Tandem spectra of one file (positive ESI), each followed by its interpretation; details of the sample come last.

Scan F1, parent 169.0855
++++ (>70%) | 109.0653 [C7H9O+ (C2H4O2 lost)]
+++ (30-70%) | 111.0445 [C6H7O2+ (C3H6O lost)]; 123.0808 [C8H11O+ (CH2O2 lost)]
++ (10-30%) | 81.0706 [C6H9+ (C3H4O3 lost)]; 151.0756 [C9H11O2+ (H2O lost)]
+ (<10%) | 79.0550 [C6H7+ (C3H6O3 lost)]; 81.0342 [C5H5O+ (C4H8O2 lost)]; 83.0499 [C5H7O+ (C4H6O2 lost)]; 95.0497 [C6H7O+ (C3H6O2 lost)]; 95.0861; 99.0445 [C5H7O2+ (C4H6O lost)]; 105.0705 [C8H9+ (CH2O2 + H2O lost)]; 107.0860 [C8H11+ (CH2O3 lost)]; 109.0289; 123.0445 [C7H7O2+ (C2H6O lost)]; 127.0755 [C7H11O2+ (C2H2O lost)]; 137.0233; 141.0549; 151.0394
ID: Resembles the [M+H-H2O]+ spectrum of 3-hydroxy-4,6-nonadienoic acid (CCC=CC=CC(O)CC(=O)O, m/z 153.0910); the precursor differs by +O. (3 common, 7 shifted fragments) That gives C9H13O3+. Treat the relationship as a lead only. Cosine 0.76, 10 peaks. It comes off at 174 s.

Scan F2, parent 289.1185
++++ (>70%) | 271.1079 [C15H15N2O3+ (H2O lost)]; 289.1187 [C15H17N2O4+ (precursor)]
++ (10-30%) | 245.1288 [C14H17N2O2+ (CO2 lost)]
+ (<10%) | 86.0971; 176.0918; 182.0838; 197.1077 [C13H13N2+ (C2H4O4 lost)]; 210.0789; 225.1028 [C14H13N2O+ (CH2O2 + H2O lost)]; 243.1141; 257.1285
ID: The ion is C15H17N2O4+. Estimated probability 1.00. It comes off at 165 s.

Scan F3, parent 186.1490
++++ (>70%) | 154.1228 [C9H16NO+ (CH4O lost)]; 186.1490 [C10H20NO2+ (precursor)]
+++ (30-70%) | 137.0963 [C9H13O+ (CH7NO lost)]; 169.1225 [C10H17O2+ (NH3 lost)]
++ (10-30%) | 95.0861 [C7H11+ (C3H9NO2 lost)]; 109.1016 [C8H13+ (C2H7NO2 lost)]; 119.0859 [C9H11+ (CH9NO2 lost)]
+ (<10%) | 91.0548 [C7H7+ (C3H13NO2 lost)]; 93.0704 [C7H9+ (C3H11NO2 lost)]; 140.1435 [C9H18N+ (CH2O2 lost)]
ID: The ion is C10H20NO2+. Likely class: Carboxylic acids and derivatives. Estimated probability 1.00. It comes off at 167 s.

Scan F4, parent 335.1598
++++ (>70%) | 303.1340 [C16H19N2O4+ (CH4O lost)]
+++ (30-70%) | 335.1602 [C17H23N2O5+ (precursor)]
++ (10-30%) | 229.0979 [C13H13N2O2+]
+ (<10%) | 202.1103; 230.1049; 243.1145 [C14H15N2O2+ (C3H8O3 lost)]; 271.1081 [C15H15N2O3+ (C2H8O2 lost)]; 275.1030; 275.1390 [C15H19N2O3+ (C2H4O2 lost)]; 317.1118; 317.1495 [C17H21N2O4+ (H2O lost)]
ID: The ion is C17H23N2O5+. Estimated probability 0.90. It comes off at 170 s.

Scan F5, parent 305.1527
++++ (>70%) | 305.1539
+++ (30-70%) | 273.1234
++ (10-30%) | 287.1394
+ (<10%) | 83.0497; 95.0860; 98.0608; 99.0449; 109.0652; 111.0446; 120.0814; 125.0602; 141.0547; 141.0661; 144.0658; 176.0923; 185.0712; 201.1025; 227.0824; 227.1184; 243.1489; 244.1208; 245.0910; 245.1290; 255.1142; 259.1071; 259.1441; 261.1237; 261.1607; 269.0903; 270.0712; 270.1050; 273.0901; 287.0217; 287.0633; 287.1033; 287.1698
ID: No annotation. It comes off at 161 s.

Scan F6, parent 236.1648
++++ (>70%) | 91.0549 [C7H7+]; 101.0603 [C5H9O2+]; 236.1651 [C14H22NO2+ (precursor)]
++ (10-30%) | 144.1021 [C7H14NO2+ (C7H8 lost)]
+ (<10%) | 84.0813; 174.0558; 190.1226; 204.1029; 218.0454; 218.0793; 218.1172
ID: The ion is C14H22NO2+. Estimated probability 0.99. It comes off at 159 s.
Candidates, with the chance of each: benzyl-(4-methoxy-4-oxobutyl)-dimethylazanium, COC(=O)CCC[N+](C)(C)Cc1ccccc1 as [M]+, p=0.24 | 5-(1-phenylpropan-2-ylamino)pentanoic acid, CC(Cc1ccccc1)NCCCCC(=O)O as [M+H]+, p=0.05 | none of these, p=0.71

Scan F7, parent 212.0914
++++ (>70%) | 180.0657 [C9H10NO3+ (CH4O lost)]
+++ (30-70%) | 134.0602 [C8H8NO+ (C2H6O3 lost)]; 162.0551 [C9H8NO2+ (CH6O2 lost)]; 212.0920 [C10H14NO4+ (precursor)]
++ (10-30%) | 124.0761 [C7H10NO+ (C3H4O3 lost)]; 136.0759 [C8H10NO+ (C2H4O3 lost)]; 152.0705 [C8H10NO2+ (C2H4O2 lost)]; 170.0814 [C8H12NO3+ (C2H2O lost)]; 184.0972 [C9H14NO3+ (CO lost)]; 194.0809 [C10H12NO3+ (H2O lost)]
+ (<10%) | 79.0548; 81.0706; 91.0547; 93.0704; 94.0656; 106.0657 [C7H8N+]; 108.0812; 109.0652 [C7H9O+]; 110.0605 [C6H8NO+]; 112.0765 [C6H10NO+]; 119.0605; 135.0807; 138.0548 [C7H8NO2+ (C3H6O2 lost)]; 138.0910; 142.0863; 150.0549 [C8H8NO2+ (C2H6O2 lost)]; 152.1432; 154.0867 [C8H12NO2+ (C2H2O2 lost)]; 156.1024; 166.0844; 180.1012; 182.0811; 194.0451; 194.1183; 194.1544; 194.1903
ID: The ion is C10H14NO4+. Estimated probability 1.00. It comes off at 173 s.

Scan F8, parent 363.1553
++++ (>70%) | 331.1291 [C17H19N2O5+ (CH4O lost)]; 363.1569 [C18H23N2O6+ (precursor)]
+++ (30-70%) | 303.1338 [C16H19N2O4+ (C2H4O2 lost)]
++ (10-30%) | 345.1088; 345.1451 [C18H21N2O5+ (H2O lost)]
+ (<10%) | 83.0499; 84.0451; 84.0812; 87.0444; 101.0599; 109.0654; 110.0606; 114.0549; 116.0708 [C5H10NO2+]; 120.0810; 126.0547; 128.0715; 135.0447; 141.0660; 146.0606; 163.0755; 164.0699; 179.0697; 229.0980 [C13H13N2O2+]; 230.1054; 257.0923 [C14H13N2O3+]; 271.1068; 281.0457; 281.0911; 285.0429; 292.1267; 299.1039 [C16H15N2O4+ (C2H8O2 lost)]; 313.1187 [C17H17N2O4+ (CH6O2 lost)]; 317.1497 [C17H21N2O4+ (CH2O2 lost)]; 319.1656; 327.0966
ID: Ion C18H23N2O6+, likely [M+H]+ of C18H22N2O6; structure open. Estimated probability 0.94. It comes off at 162 s.

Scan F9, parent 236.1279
++++ (>70%) | 204.1022 [C12H14NO2+ (CH4O lost)]
++ (10-30%) | 176.1072 [C11H14NO+ (C2H4O2 lost)]; 236.1284 [C13H18NO3+ (precursor)]
+ (<10%) | 86.0971 [C5H12N+]; 91.0549; 147.0685; 148.0753; 161.0841; 190.0857; 201.1125; 204.0635; 218.0807; 218.1174 [C13H16NO2+ (H2O lost)]; 222.0397
ID: Ion C13H18NO3+, likely [M+H]+ of C13H17NO3; structure open. Estimated probability 0.86. It comes off at 173 s.

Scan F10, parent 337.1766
++++ (>70%) | 337.1761 [C17H25N2O5+ (precursor)]
++ (10-30%) | 221.1287 [C12H17N2O2+]; 251.1392 [C13H19N2O3+ (C4H6O2 lost)]; 305.1494 [C16H21N2O4+ (CH4O lost)]
+ (<10%) | 164.0709 [C9H10NO2+]; 182.0812; 189.1032; 208.1206; 219.1134 [C12H15N2O2+]; 231.0658; 231.1125 [C13H15N2O2+]; 233.1288 [C13H17N2O2+]; 234.1360; 235.1088 [C12H15N2O3+]; 245.1286; 250.1316; 259.0611; 259.1066; 261.1234 [C14H17N2O3+ (C3H8O2 lost)]; 262.1312 [C14H18N2O3+•]; 263.1393 [C14H19N2O3+ (C3H6O2 lost)]; 273.0396; 273.1238 [C15H17N2O3+ (C2H8O2 lost)]; 277.1176; 277.1559 [C15H21N2O3+ (C2H4O2 lost)]; 287.1021; 287.1389 [C16H19N2O3+ (CH6O2 lost)]; 293.1500; 301.0724; 301.1153; 305.1142; 319.0443; 319.0860; 319.1278; 319.1653 [C17H23N2O4+ (H2O lost)]
ID: The ion is C17H25N2O5+. Estimated probability 0.96. It comes off at 169 s.

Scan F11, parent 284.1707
++++ (>70%) | 117.0550 [C5H9O3+]
++ (10-30%) | 89.0604 [C4H9O2+]; 133.0862 [C6H13O3+]; 267.1448 [C11H23O7+ (NH3 lost)]
+ (<10%) | 87.0449; 103.0397; 103.0758; 109.0653; 138.0547; 154.0500; 159.0807; 161.0814; 164.0709; 178.0870; 206.0803; 207.0646; 210.1496; 220.0618; 220.0997; 221.0798; 223.1227; 224.0920; 224.1283; 234.0771; 238.1092; 239.0916; 240.1494; 248.0940; 249.0770; 249.1131; 252.0852; 266.0682; 266.1030; 266.1768; 267.0871; 267.1200
ID: Ion C11H26NO7+, likely [M+NH4]+ of C11H22O7; structure open. Likely class: Carboxylic acids and derivatives. Estimated probability 0.96. It comes off at 174 s.

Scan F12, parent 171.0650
++++ (>70%) | 111.0445 [C6H7O2+ (C2H4O2 lost)]
+++ (30-70%) | 83.0499 [C5H7O+ (C3H4O3 lost)]; 139.0392 [C7H7O3+ (CH4O lost)]
++ (10-30%) | 101.0603; 125.0601 [C7H9O2+ (CH2O2 lost)]; 153.0548 [C8H9O3+ (H2O lost)]; 157.0498; 171.0658 [C8H11O4+ (precursor)]
+ (<10%) | 79.0548; 81.0704; 88.9532; 93.0703 [C7H9+ (CH2O4 lost)]; 97.0288; 97.0654 [C6H9O+ (C2H2O3 lost)]; 100.0761; 100.1125; 107.0860; 109.0652 [C7H9O+ (CH2O3 lost)]; 111.0807; 125.0965; 129.0547; 143.0704 [C7H11O3+ (CO lost)]; 153.0915
ID: Level 3: related to the [M+H-H2O]+ ion of 3,4-Dihydroxymandelic acid, O=C(O)C(O)c1ccc(O)c(O)c1, with +H4 (+4.0313 Da). 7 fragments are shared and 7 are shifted. That gives C8H11O4+. The link is tentative. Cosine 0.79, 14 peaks. It comes off at 165 s.

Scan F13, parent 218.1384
++++ (>70%) | 183.1018 [C10H15O3+ (H2O + NH3 lost)]
+++ (30-70%) | 99.0446 [C5H7O2+]; 165.0912 [C10H13O2+ (2 H2O + NH3 lost)]
++ (10-30%) | 155.1069 [C9H15O2+ (CH5NO2 lost)]
+ (<10%) | 81.0705; 93.0704; 95.0497; 95.0861 [C7H11+]; 98.0604; 109.0652; 109.1015; 115.0394 [C5H7O3+]; 119.0861; 123.0808 [C8H11O+ (C2H9NO3 lost)]; 125.0602 [C7H9O2+ (C3H11NO2 lost)]; 126.0551; 127.0758 [C7H11O2+ (C3H9NO2 lost)]; 137.0964 [C9H13O+ (CH7NO3 lost)]; 138.0554; 141.0548; 141.0911 [C8H13O2+ (C2H7NO2 lost)]; 147.0810 [C10H11O+ (H9NO3 lost)]; 158.0812 [C7H12NO3+ (C3H8O lost)]; 159.0640; 166.9465; 186.0763; 190.1058; 194.9409
ID: Ion C10H20NO4+, likely [M+NH4]+ of C10H16O4; structure open. Estimated probability 0.96. It comes off at 168 s.
Candidates for C10H16O4 [M+NH4]+, with the chance of each: 6,9-dioxo-decanoic acid, CC(=O)CCC(=O)CCCCC(=O)O, p=0.17 | none of these, p=0.83

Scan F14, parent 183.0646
++++ (>70%) | 151.0391 [C8H7O3+ (CH4O lost)]
+++ (30-70%) | 123.0444 [C7H7O2+ (C2H4O2 lost)]; 141.0547 [C7H9O3+ (C2H2O lost)]
++ (10-30%) | 123.0807; 165.0911; 183.0652 [C9H11O4+ (precursor)]
+ (<10%) | 81.0706 [C6H9+]; 83.0134 [C4H3O2+]; 91.0548; 93.0705 [C7H9+ (C2H2O4 lost)]; 95.0498 [C6H7O+ (C3H4O3 lost)]; 95.0861 [C7H11+ (C2O4 lost)]; 97.0653; 99.0445 [C5H7O2+ (C4H4O2 lost)]; 105.0703; 109.0653 [C7H9O+ (C2H2O3 lost)]; 109.1019; 113.9641; 119.0859; 125.0600 [C7H9O2+ (C2H2O2 lost)]; 137.0599 [C8H9O2+ (CH2O2 lost)]; 137.0963; 147.0805; 155.0701; 165.0185; 165.0550 [C9H9O3+ (H2O lost)]; 165.1028
ID: The ion is C9H11O4+. Estimated probability 1.00. It comes off at 172 s.

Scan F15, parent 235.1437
++++ (>70%) | 203.1182 [C12H15N2O+ (CH4O lost)]; 235.1442 [C13H19N2O2+ (precursor)]
++ (10-30%) | 86.0971 [C5H12N+]; 217.0132; 217.1340 [C13H17N2O+ (H2O lost)]
+ (<10%) | 104.0713; 119.0860; 133.0650; 146.0840; 161.0601; 161.0962; 175.0746; 175.1237 [C11H15N2+ (C2H4O2 lost)]; 188.0945; 189.0551; 189.0913; 203.0816; 217.0505; 217.0974
ID: The ion is C13H19N2O2+. Estimated probability 0.96. It comes off at 165 s.

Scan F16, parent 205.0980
++++ (>70%) | 205.0977 [C11H13N2O2+ (precursor)]
++ (10-30%) | 188.0708 [C11H10NO2+ (NH3 lost)]
+ (<10%) | 81.0707; 85.0293; 85.0655 [C5H9O+]; 91.0550 [C7H7+]; 95.0499 [C6H7O+]; 99.0447 [C5H7O2+]; 101.0604 [C5H9O2+]; 105.0704 [C8H9+]; 105.9355; 107.0860; 111.0443; 115.0545 [C9H7+ (C2H6N2O2 lost)]; 128.9511; 131.0860 [C10H11+ (CH2N2O2 lost)]; 144.0807 [C10H10N+ (CH3NO2 lost)]; 145.0659 [C10H9O+ (CH4N2O lost)]; 145.0763 [C9H9N2+ (C2H4O2 lost)]; 145.1016; 147.0559; 149.0602 [C9H9O2+ (C2H4N2 lost)]; 159.0556 [C9H7N2O+ (C2H6O lost)]; 159.0805; 159.0922 [C10H11N2+ (CH2O2 lost)]; 161.1075; 163.0756 [C10H11O2+ (CH2N2 lost)]; 163.9406; 170.0598 [C11H8NO+ (H2O + NH3 lost)]; 176.0948; 177.0553; 177.0911; 177.1038 [C10H13N2O+ (CO lost)]; 177.1391; 187.0518; 187.0876 [C11H11N2O+ (H2O lost)]
ID: The ion is C11H13N2O2+. Estimated probability 1.00. It comes off at 164 s.

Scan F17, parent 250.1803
++++ (>70%) | 250.1808 [C15H24NO2+ (precursor)]
+++ (30-70%) | 91.0549 [C7H7+]; 115.0758 [C6H11O2+]
++ (10-30%) | 158.1178 [C8H16NO2+ (C7H8 lost)]; 218.1174; 232.0601; 232.0966
+ (<10%) | 84.0815 [C5H10N+]; 95.0497 [C6H7O+]; 119.0859 [C9H11+]; 141.0549; 155.0705; 158.0974; 169.0865; 176.0704; 176.1078 [C11H14NO+ (C4H10O lost)]; 183.0659; 187.0971; 190.0495; 190.0722; 190.0872; 190.1228 [C12H16NO+ (C3H8O lost)]; 201.0759; 204.0674; 204.1002; 214.0870; 214.1558; 215.0916; 218.0449; 218.0818; 222.1134; 232.0268; 232.1347; 232.1527; 232.1716 [C15H22NO+ (H2O lost)]; 236.0779
ID: Ion C15H24NO2+, likely [M+H]+ of C15H23NO2; structure open. Estimated probability 0.99. It comes off at 177 s.
Candidates for C15H23NO2 [M+H]+, with the chance of each: 6-(1-phenylpropan-2-ylamino)hexanoic acid, CC(Cc1ccccc1)NCCCCCC(=O)O, p=0.50 | ethyl 4-(1-phenylpropan-2-ylamino)butanoate, CCOC(=O)CCCNC(C)Cc1ccccc1, p=0.04 | none of these, p=0.46

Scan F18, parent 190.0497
++++ (>70%) | 190.0502 [C10H8NO3+ (precursor)]
+++ (30-70%) | 162.0551 [C9H8NO2+ (CO lost)]
++ (10-30%) | 172.0395 [C10H6NO2+ (H2O lost)]
+ (<10%) | 116.0496; 163.0588; 172.0874; 175.0626
ID: Ion formula probably C10H8NO3+. Estimated probability 0.67. It comes off at 171 s.

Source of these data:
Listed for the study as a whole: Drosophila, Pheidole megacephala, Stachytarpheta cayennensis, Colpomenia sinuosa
Mass spectrometer: Q Exactive
Preparation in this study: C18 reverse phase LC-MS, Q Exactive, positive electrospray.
Run details: material: seawater dissolved organic matter; latitude and longitude as deposited: 21.64 N, 158.06 W; method: C18 reverse phase, positive mode, Q Exactive; extract: methanol (100%)
Study: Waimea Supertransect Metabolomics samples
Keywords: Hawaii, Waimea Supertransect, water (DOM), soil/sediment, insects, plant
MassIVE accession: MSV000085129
